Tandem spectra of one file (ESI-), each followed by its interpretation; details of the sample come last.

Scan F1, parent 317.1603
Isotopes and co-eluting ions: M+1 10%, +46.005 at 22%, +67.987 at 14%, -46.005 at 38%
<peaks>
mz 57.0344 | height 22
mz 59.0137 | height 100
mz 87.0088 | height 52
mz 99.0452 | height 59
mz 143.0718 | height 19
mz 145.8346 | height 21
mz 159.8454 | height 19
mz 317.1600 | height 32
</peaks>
Ion formula C15H25O7-; adduct and structure open. Confidence 0.92. Eluted at 4.0 min. Energy setting: 30.

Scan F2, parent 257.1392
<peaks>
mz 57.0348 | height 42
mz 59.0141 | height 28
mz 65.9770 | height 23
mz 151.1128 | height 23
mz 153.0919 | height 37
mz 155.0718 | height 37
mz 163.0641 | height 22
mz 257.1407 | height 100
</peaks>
Ion formula C13H21O5-; adduct and structure open. Confidence 0.99. Eluted at 4.0 min. Energy setting: 30.

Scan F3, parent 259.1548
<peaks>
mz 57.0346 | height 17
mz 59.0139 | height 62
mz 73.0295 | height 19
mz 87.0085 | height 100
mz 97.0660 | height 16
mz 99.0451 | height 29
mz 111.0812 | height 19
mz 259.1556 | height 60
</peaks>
Ion formula C13H23O5-; adduct and structure open. Confidence 1.00. Eluted at 4.1 min. Energy setting: 30.

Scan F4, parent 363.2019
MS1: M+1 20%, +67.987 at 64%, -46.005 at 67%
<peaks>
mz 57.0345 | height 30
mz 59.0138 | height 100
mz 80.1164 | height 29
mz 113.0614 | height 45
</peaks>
Fragments: 113.0614 C6H9O2-, 59.0138 C2H3O2-. Ion formula C17H31O8-; adduct and structure open. Confidence 0.97. Eluted at 4.0 min. Energy setting: 30.

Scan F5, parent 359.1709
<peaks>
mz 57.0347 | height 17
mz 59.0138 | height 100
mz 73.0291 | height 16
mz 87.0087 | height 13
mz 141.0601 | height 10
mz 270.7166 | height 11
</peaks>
Fragment formulas: 59.0138 C2H3O2-, 57.0347 C3H5O-. Ion formula C17H27O8-; adduct and structure open. Confidence 0.99. Eluted at 4.0 min. Energy setting: 30.

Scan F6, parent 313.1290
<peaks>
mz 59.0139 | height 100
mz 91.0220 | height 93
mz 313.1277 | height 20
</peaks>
Ion formula C15H21O7-; adduct and structure open. This ion alone may not settle the call. Confidence 0.96. Eluted at 4.1 min. Energy setting: 30.

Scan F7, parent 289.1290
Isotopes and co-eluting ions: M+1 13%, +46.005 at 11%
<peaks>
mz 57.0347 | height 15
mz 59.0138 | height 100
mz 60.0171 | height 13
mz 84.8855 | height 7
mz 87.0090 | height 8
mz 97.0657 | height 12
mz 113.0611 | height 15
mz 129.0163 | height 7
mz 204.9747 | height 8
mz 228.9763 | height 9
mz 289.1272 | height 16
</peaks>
Best ion formula, uncertain: C13H21O7-. Confidence 0.80. Eluted at 4.0 min. Energy setting: 30.

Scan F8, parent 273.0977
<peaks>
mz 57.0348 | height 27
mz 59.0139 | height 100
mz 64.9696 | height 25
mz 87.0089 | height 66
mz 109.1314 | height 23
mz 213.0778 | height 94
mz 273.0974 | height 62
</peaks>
Ion formula C12H17O7-; adduct and structure open. Confidence 0.99. Eluted at 4.0 min. Energy setting: 30.

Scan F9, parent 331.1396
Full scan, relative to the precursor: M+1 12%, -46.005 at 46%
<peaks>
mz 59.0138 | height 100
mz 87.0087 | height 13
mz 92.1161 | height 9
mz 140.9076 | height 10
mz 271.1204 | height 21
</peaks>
Fragments: 87.0087 C3H3O3-, 59.0138 C2H3O2-. Ion formula C15H23O8-; adduct and structure open. Confidence 0.99. Eluted at 4.0 min. Energy setting: 30.

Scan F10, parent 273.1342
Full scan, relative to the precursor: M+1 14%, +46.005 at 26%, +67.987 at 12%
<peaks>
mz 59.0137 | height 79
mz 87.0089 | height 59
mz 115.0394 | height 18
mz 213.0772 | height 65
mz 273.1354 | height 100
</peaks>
Ion formula C13H21O6-; adduct and structure open. Confidence 0.99. Eluted at 4.0 min. Energy setting: 30.

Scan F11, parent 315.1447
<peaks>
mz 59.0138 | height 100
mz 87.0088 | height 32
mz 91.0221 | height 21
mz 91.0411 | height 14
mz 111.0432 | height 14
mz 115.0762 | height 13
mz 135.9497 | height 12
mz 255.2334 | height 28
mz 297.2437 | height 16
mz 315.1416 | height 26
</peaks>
Ion formula C15H23O7-; adduct and structure open. This ion alone may not settle the call. Confidence 0.92. Eluted at 4.0 min. Energy setting: 30.

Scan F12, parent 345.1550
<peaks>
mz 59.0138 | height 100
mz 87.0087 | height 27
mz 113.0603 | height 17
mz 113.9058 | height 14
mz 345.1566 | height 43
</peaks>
Ion formula C16H25O8-; adduct and structure open. Confidence 0.93. Eluted at 4.0 min. Energy setting: 30.

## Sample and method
Organism: Caenorhabditis elegans
MS platform: Thermo Orbitrap ID-X Tribrid
Preparation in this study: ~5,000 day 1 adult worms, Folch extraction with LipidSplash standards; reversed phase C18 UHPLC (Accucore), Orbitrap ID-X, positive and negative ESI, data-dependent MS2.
This injection: material: whole worms (day 1 adults); medium: NGM plates with OP50, 51 mM NaCl; genotype: osm-8(dr170) ptr-23(dr180) double mutant; time: day 1 adult; method: negative mode lipidomics, C18
Dataset: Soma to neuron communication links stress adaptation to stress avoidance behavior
